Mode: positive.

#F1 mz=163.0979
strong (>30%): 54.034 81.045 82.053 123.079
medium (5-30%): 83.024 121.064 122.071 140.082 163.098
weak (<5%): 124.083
Ion formula C8H11N4+; adduct and structure open. tR 473 s.
Peaks:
  54.034 C3H4N+
  81.045 C4H5N2+ loss of C4H6N2
  122.071 C6H8N3+ loss of C2H3N
  123.079 C6H9N3+•
  163.098 precursor

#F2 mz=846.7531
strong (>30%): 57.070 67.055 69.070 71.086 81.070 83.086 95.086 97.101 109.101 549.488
Lipid: TG 50:3 (C53H96O6, [M+NH4]+). tR 477 s.
Peaks:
  57.070 C4H9+
  67.055 C5H7+
  69.070 C5H9+
  71.086 C5H11+
  81.070 C6H9+
  83.086 C6H11+
  95.086 C7H11+
  97.101 C7H13+
  109.101 C8H13+
  549.488 C35H65O4+

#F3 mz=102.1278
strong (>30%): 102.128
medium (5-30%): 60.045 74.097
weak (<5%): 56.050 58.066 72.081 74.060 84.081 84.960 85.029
Likely formula C6H15N ([M+H]+, ion C6H16N+). tR 569 s.
Chance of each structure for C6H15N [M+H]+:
  Triethylamine, CCN(CC)CC, p=0.56
  not listed, p=0.44
Peaks:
  58.066 C3H8N+ loss of C3H8
  72.081 C4H10N+ loss of C2H6
  74.097 C4H12N+ loss of C2H4
  102.128 precursor

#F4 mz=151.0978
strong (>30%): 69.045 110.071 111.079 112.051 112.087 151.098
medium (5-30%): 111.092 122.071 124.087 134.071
Ion formula C7H11N4+; adduct and structure open. tR 469 s.
Peaks:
  69.045 C3H5N2+ loss of C4H6N2
  110.071 C5H8N3+ loss of C2H3N
  111.092 C6H11N2+ loss of CN2
  112.087 C5H10N3+ loss of C2HN
  122.071 C6H8N3+ loss of CH3N
  124.087 C6H10N3+ loss of HCN
  134.071 C7H8N3+ loss of NH3
  151.098 precursor

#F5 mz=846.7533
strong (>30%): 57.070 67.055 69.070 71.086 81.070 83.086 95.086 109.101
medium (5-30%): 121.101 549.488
[M+NH4]+ of TG 50:3, C53H96O6 (rule-based lipid annotation). tR 455 s.
Peaks:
  57.070 C4H9+
  67.055 C5H7+
  69.070 C5H9+
  71.086 C5H11+
  81.070 C6H9+
  83.086 C6H11+
  95.086 C7H11+
  109.101 C8H13+
  121.101 C9H13+
  549.488 C35H65O4+

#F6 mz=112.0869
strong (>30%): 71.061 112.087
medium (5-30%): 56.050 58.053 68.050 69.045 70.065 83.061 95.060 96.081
Ion formula C5H10N3+; adduct and structure open. tR 483 s.
Peaks:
  56.050 C3H6N+ loss of C2H4N2
  68.050 C4H6N+ loss of CH4N2
  69.045 C3H5N2+ loss of C2H5N
  70.065 C4H8N+ loss of CH2N2
  71.061 C3H7N2+ loss of C2H3N
  83.061 C4H7N2+ loss of CH3N
  95.060 C5H7N2+ loss of NH3
  112.087 precursor

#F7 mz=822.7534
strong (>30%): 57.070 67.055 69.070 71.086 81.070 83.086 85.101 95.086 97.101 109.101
Lipid: TG 48:1 (C51H96O6, [M+NH4]+). tR 485 s.
Peaks:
  57.070 C4H9+
  67.055 C5H7+
  69.070 C5H9+
  71.086 C5H11+
  81.070 C6H9+
  83.086 C6H11+
  85.101 C6H13+
  95.086 C7H11+
  97.101 C7H13+
  109.101 C8H13+

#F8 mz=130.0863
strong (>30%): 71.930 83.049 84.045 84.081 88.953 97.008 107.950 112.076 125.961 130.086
Ion formula C6H12NO2+; adduct and structure open. tR 581 s.
Chance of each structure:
  Afegostat, OCC1CNCC(O)C1O as [M+H-H2O]+, p=0.22
  Nipecotic acid, O=C(O)C1CCCNC1 as [M+H]+, p=0.12
  2-aminocyclopentanecarboxylic acid, NC1CCCC1C(=O)O as [M+H]+, p=0.03
  not listed, p=0.63
Peaks:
  83.049 C5H7O+ loss of CH5NO
  84.045 C4H6NO+ loss of C2H6O
  84.081 C5H10N+ loss of CH2O2
  112.076 C6H10NO+ loss of H2O
  130.086 precursor

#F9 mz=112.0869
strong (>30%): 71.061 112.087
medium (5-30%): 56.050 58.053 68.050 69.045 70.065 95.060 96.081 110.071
Ion formula C5H10N3+; adduct and structure open. tR 459 s.
Peaks:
  56.050 C3H6N+ loss of C2H4N2
  68.050 C4H6N+ loss of CH4N2
  69.045 C3H5N2+ loss of C2H5N
  70.065 C4H8N+ loss of CH2N2
  71.061 C3H7N2+ loss of C2H3N
  95.060 C5H7N2+ loss of NH3
  112.087 precursor

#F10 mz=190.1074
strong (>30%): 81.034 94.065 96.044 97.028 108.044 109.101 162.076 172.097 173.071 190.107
Ion formula C8H16NO4+; adduct and structure open. tR 584 s.
Peaks:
  81.034 C5H5O+
  94.065 C6H8N+ loss of C2H8O4
  96.044 C5H6NO+ loss of C3H10O3
  97.028 C5H5O2+ loss of C3H11NO2
  108.044 C6H6NO+ loss of C2H10O3
  162.076 C6H12NO4+ loss of C2H4
  172.097 C8H14NO3+ loss of H2O
  190.107 precursor

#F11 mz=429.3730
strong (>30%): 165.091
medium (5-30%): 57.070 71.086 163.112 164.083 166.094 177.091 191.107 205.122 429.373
Ion formula C29H49O2+; adduct and structure open. tR 448 s.
Chance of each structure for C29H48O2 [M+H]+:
  Cc1c(C)c2c(c(C)c1O)CCC(C)(C=CCC(C)CCCC(C)CCCC(C)C)O2, p=0.26
  not listed, p=0.74
Peaks:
  57.070 C4H9+
  71.086 C5H11+
  163.112 C11H15O+
  164.083 C10H12O2+•
  165.091 C10H13O2+
  177.091 C11H13O2+
  191.107 C12H15O2+
  205.122 C13H17O2+
  429.373 precursor

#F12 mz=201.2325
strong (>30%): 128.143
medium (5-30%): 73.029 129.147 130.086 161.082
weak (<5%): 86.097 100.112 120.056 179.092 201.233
Likely formula C12H28N2 ([M+H]+, ion C12H29N2+). tR 452 s.
Chance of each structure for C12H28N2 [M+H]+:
  N,N,N',N'-tetraethylbutane-1,4-diamine, CCN(CC)CCCCN(CC)CC, p=0.41
  not listed, p=0.59
Peaks:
  86.097 C5H12N+
  128.143 C8H18N+ loss of C4H11N
  201.233 precursor

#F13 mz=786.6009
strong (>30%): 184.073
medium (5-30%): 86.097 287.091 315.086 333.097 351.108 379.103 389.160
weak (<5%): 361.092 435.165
Fragments are those of a phosphatidylcholine. Mass fits PC 36:2, C44H84NO8P, as [M+H]+. tR 449 s.
Peaks:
  86.097 C5H12N+
  184.073 C5H15NO4P+
  287.091 C16H15O5+

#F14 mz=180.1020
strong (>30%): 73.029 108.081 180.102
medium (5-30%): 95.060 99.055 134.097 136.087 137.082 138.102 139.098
Ion formula C10H14NO2+; adduct and structure open. tR 487 s.
Peaks:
  73.029 C3H5O2+
  108.081 C7H10N+ loss of C3H4O2
  134.097 C9H12N+ loss of CH2O2
  180.102 precursor

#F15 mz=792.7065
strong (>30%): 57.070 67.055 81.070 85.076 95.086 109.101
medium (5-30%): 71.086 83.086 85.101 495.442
Level 3: TG 46:2 | C49H90O6 | [M+NH4]+. tR 482 s.
Peaks:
  57.070 C4H9+
  67.055 C5H7+
  71.086 C5H11+
  81.070 C6H9+
  83.086 C6H11+
  85.101 C6H13+
  95.086 C7H11+
  109.101 C8H13+
  495.442 C31H59O4+

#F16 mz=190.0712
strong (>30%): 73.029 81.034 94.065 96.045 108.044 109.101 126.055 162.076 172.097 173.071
Ion formula C7H12NO5+; adduct and structure open. tR 530 s.
Peaks:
  73.029 C3H5O2+
  81.034 C5H5O+
  94.065 C6H8N+ loss of CH4O5
  96.045 C5H6NO+ loss of C2H6O4
  108.044 C6H6NO+ loss of CH6O4
  126.055 C6H8NO2+ loss of CH2O2 + H2O
  162.076 C6H12NO4+ loss of CO

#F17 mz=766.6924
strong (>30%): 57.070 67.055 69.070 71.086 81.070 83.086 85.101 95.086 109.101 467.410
Ion formula C47H92NO6+; adduct and structure open. tR 477 s.
Peaks:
  57.070 C4H9+
  67.055 C5H7+
  69.070 C5H9+
  71.086 C5H11+
  81.070 C6H9+
  83.086 C6H11+
  85.101 C6H13+
  95.086 C7H11+
  109.101 C8H13+
  467.410 C29H55O4+

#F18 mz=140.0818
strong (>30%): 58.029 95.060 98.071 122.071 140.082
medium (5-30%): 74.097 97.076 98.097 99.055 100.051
Likely formula C6H9N3O ([M+H]+, ion C6H10N3O+). tR 444 s.
Peaks:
  58.029 C2H4NO+ loss of C4H6N2
  95.060 C5H7N2+ loss of CH3NO
  97.076 C5H9N2+ loss of HNCO
  98.071 C4H8N3+ loss of C2H2O
  99.055 C4H7N2O+ loss of C2H3N
  100.051 C3H6N3O+ loss of C3H4
  122.071 C6H8N3+ loss of H2O
  140.082 precursor

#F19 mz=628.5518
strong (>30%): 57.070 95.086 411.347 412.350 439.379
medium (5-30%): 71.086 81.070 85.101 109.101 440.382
[M+NH4]+ of TG 34:0, C37H70O6 (rule-based lipid annotation). tR 471 s.
Peaks:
  57.070 C4H9+
  71.086 C5H11+
  81.070 C6H9+
  85.101 C6H13+
  95.086 C7H11+
  109.101 C8H13+
  411.347 C25H47O4+
  439.379 C27H51O4+

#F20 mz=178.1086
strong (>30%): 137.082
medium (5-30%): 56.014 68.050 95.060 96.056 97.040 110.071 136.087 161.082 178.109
Ion formula C8H12N5+; adduct and structure open. tR 454 s.
Peaks:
  68.050 C4H6N+
  95.060 C5H7N2+ loss of C3H5N3
  96.056 C4H6N3+ loss of C4H6N2
  110.071 C5H8N3+ loss of C3H4N2
  136.087 C7H10N3+ loss of CH2N2
  137.082 C6H9N4+ loss of C2H3N
  161.082 C8H9N4+ loss of NH3
  178.109 precursor

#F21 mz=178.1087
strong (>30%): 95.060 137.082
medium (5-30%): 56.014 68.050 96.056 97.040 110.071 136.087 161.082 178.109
Ion formula C8H12N5+; adduct and structure open. tR 476 s.
Peaks:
  68.050 C4H6N+
  95.060 C5H7N2+ loss of C3H5N3
  96.056 C4H6N3+ loss of C4H6N2
  110.071 C5H8N3+ loss of C3H4N2
  136.087 C7H10N3+ loss of CH2N2
  137.082 C6H9N4+ loss of C2H3N
  161.082 C8H9N4+ loss of NH3
  178.109 precursor

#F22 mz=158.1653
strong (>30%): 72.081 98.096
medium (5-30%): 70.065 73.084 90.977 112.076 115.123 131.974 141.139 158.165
Likely formula C8H19N3 ([M+H]+, ion C8H20N3+). tR 493 s.
Chance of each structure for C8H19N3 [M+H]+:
  1,4,7-Triazacycloundecane, C1CCNCCNCCNC1, p=0.50
  1,4,8-triazacycloundecane, C1CNCCCNCCNC1, p=0.05
  not listed, p=0.45
Peaks:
  70.065 C4H8N+ loss of C4H12N2
  72.081 C4H10N+ loss of C4H10N2
  98.096 C6H12N+ loss of C2H8N2
  115.123 C6H15N2+ loss of C2H5N
  141.139 C8H17N2+ loss of NH3
  158.165 precursor

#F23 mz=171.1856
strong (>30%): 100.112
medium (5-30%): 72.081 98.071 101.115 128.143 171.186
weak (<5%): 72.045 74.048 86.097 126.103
Ion formula C10H23N2+; adduct and structure open. tR 468 s.
Peaks:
  72.081 C4H10N+ loss of C6H13N
  86.097 C5H12N+ loss of C5H11N
  100.112 C6H14N+ loss of C4H9N
  128.143 C8H18N+ loss of C2H5N
  171.186 precursor

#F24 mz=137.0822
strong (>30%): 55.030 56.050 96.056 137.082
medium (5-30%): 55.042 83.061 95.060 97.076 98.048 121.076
Ion formula C6H9N4+; adduct and structure open. tR 480 s.
Peaks:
  55.030 C2H3N2+ loss of C4H6N2
  56.050 C3H6N+ loss of C3H3N3
  83.061 C4H7N2+ loss of C2H2N2
  95.060 C5H7N2+ loss of CH2N2
  96.056 C4H6N3+ loss of C2H3N
  97.076 C5H9N2+ loss of CN2
  137.082 precursor

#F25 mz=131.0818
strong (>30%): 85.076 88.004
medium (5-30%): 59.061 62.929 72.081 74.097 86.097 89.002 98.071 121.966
Likely formula C5H10N2O2 ([M+H]+, ion C5H11N2O2+). tR 473 s.
Chance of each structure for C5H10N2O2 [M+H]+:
  O=C(O)C1CCCNN1, p=0.14
  5-methylpyrazolidine-3-carboxylic acid, CC1CC(C(=O)O)NN1, p=0.13
  piperazine-2-carboxylic acid, O=C(O)C1CNCCN1, p=0.08
  1-amino-l-proline, NN1CCCC1C(=O)O, p=0.05
  not listed, p=0.60
Peaks:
  59.061 C2H7N2+ loss of C3H4O2
  72.081 C4H10N+ loss of CHNO2
  85.076 C4H9N2+ loss of CH2O2

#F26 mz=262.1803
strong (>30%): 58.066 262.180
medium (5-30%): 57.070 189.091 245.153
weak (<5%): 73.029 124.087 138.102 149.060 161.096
Ion formula C16H24NO2+; adduct and structure open. tR 487 s.
Peaks:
  57.070 C4H9+
  58.066 C3H8N+
  73.029 C3H5O2+
  149.060 C9H9O2+
  161.096 C11H13O+
  189.091 C12H13O2+ loss of C4H11N
  245.153 C16H21O2+ loss of NH3
  262.180 precursor

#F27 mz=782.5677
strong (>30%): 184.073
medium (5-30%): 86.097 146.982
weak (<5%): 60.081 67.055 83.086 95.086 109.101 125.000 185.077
Ion formula C42H82NNaO8P+; adduct and structure open. Class: Glycerophospholipids. tR 490 s.
Peaks:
  86.097 C5H12N+
  146.982 C2H5NaO4P+

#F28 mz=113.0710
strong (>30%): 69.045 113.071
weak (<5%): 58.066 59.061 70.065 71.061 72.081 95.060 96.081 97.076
Ion formula C5H9N2O+; adduct and structure open. tR 486 s.
Peaks:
  69.045 C3H5N2+ loss of C2H4O
  70.065 C4H8N+ loss of HNCO
  71.061 C3H7N2+ loss of C2H2O
  95.060 C5H7N2+ loss of H2O
  113.071 precursor

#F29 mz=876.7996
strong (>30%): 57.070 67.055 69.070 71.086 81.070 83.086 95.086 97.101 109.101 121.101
[M+NH4]+ of TG 52:2, C55H102O6 (rule-based lipid annotation). tR 443 s.
Peaks:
  57.070 C4H9+
  67.055 C5H7+
  69.070 C5H9+
  71.086 C5H11+
  81.070 C6H9+
  83.086 C6H11+
  95.086 C7H11+
  97.101 C7H13+
  109.101 C8H13+
  121.101 C9H13+

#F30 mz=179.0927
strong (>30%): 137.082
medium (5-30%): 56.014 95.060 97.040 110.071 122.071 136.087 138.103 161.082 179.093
Ion formula C8H11N4O+; adduct and structure open. tR 476 s.
Peaks:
  56.014 C2H2NO+
  95.060 C5H7N2+ loss of C3H4N2O
  97.040 C4H5N2O+ loss of C4H6N2
  110.071 C5H8N3+ loss of C3H3NO
  122.071 C6H8N3+ loss of C2H3NO
  136.087 C7H10N3+ loss of HNCO
  137.082 C6H9N4+ loss of C2H2O
  161.082 C8H9N4+ loss of H2O
  179.093 precursor

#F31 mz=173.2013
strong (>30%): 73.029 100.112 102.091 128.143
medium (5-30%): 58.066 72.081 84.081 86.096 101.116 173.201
Likely formula C10H24N2 ([M+H]+, ion C10H25N2+). Class: Organonitrogen compounds. tR 485 s.
Peaks:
  58.066 C3H8N+
  72.081 C4H10N+
  84.081 C5H10N+ loss of C5H15N
  86.096 C5H12N+ loss of C5H13N
  100.112 C6H14N+ loss of C4H11N
  128.143 C8H18N+ loss of C2H7N
  173.201 precursor

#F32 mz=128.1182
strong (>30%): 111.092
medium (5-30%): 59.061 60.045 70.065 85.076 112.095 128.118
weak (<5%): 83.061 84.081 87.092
Ion formula C6H14N3+; adduct and structure open. tR 466 s.
Chance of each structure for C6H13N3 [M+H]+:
  2-(2-methyl-4,5-dihydroimidazol-1-yl)ethanamine, CC1=NCCN1CCN, p=0.10
  not listed, p=0.90
Peaks:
  59.061 C2H7N2+ loss of C4H7N
  70.065 C4H8N+ loss of C2H6N2
  85.076 C4H9N2+ loss of C2H5N
  111.092 C6H11N2+ loss of NH3
  128.118 precursor

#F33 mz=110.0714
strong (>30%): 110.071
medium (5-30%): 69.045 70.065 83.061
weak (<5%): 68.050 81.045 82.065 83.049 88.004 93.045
Ion formula C5H8N3+; adduct and structure open. tR 487 s.
Peaks:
  68.050 C4H6N+ loss of CH2N2
  69.045 C3H5N2+ loss of C2H3N
  70.065 C4H8N+ loss of CN2
  81.045 C4H5N2+ loss of CH3N
  83.061 C4H7N2+ loss of HCN
  93.045 C5H5N2+ loss of NH3
  110.071 precursor

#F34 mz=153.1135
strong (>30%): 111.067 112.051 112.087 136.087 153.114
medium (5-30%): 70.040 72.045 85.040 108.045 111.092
Ion formula C7H13N4+; adduct and structure open. tR 462 s.
Peaks:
  111.067 C4H7N4+ loss of C3H6
  111.092 C6H11N2+ loss of CH2N2
  112.087 C5H10N3+ loss of C2H3N
  136.087 C7H10N3+ loss of NH3
  153.114 precursor

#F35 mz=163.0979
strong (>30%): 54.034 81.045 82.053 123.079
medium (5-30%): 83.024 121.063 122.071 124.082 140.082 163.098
Ion formula C8H11N4+; adduct and structure open. tR 451 s.
Peaks:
  54.034 C3H4N+
  81.045 C4H5N2+ loss of C4H6N2
  122.071 C6H8N3+ loss of C2H3N
  123.079 C6H9N3+•
  163.098 precursor

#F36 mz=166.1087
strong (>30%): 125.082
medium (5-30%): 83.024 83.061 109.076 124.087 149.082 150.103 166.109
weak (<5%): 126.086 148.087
Ion formula C7H12N5+; adduct and structure open. tR 478 s.
Peaks:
  83.061 C4H7N2+ loss of C3H5N3
  109.076 C6H9N2+ loss of CH3N3
  124.087 C6H10N3+ loss of CH2N2
  125.082 C5H9N4+ loss of C2H3N
  149.082 C7H9N4+ loss of NH3
  166.109 precursor

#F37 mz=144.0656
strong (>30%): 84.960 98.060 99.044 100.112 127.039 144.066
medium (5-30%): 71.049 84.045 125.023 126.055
Ion formula C6H10NO3+; adduct and structure open. tR 563 s.
Peaks:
  71.049 C4H7O+ loss of C2H3NO2
  84.045 C4H6NO+ loss of C2H4O2
  98.060 C5H8NO+ loss of CH2O2
  99.044 C5H7O2+ loss of CH3NO
  126.055 C6H8NO2+ loss of H2O
  127.039 C6H7O3+ loss of NH3
  144.066 precursor

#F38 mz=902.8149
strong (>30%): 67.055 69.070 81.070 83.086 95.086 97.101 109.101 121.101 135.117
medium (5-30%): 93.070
Likely formula C57H104O6 ([M+NH4]+, ion C57H108NO6+). Class: Glycerolipids. tR 477 s.
Peaks:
  67.055 C5H7+
  69.070 C5H9+
  81.070 C6H9+
  83.086 C6H11+
  93.070 C7H9+
  95.086 C7H11+
  97.101 C7H13+
  109.101 C8H13+
  121.101 C9H13+
  135.117 C10H15+

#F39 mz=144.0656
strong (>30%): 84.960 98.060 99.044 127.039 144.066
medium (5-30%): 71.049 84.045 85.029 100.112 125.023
Ion formula C6H10NO3+; adduct and structure open. tR 542 s.
Peaks:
  71.049 C4H7O+ loss of C2H3NO2
  84.045 C4H6NO+ loss of C2H4O2
  85.029 C4H5O2+ loss of C2H5NO
  98.060 C5H8NO+ loss of CH2O2
  99.044 C5H7O2+ loss of CH3NO
  127.039 C6H7O3+ loss of NH3
  144.066 precursor

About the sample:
Species: Homo sapiens
MS platform: Q Exactive
Material: human milk
Tags: Human milk, Breastmilk
Accession: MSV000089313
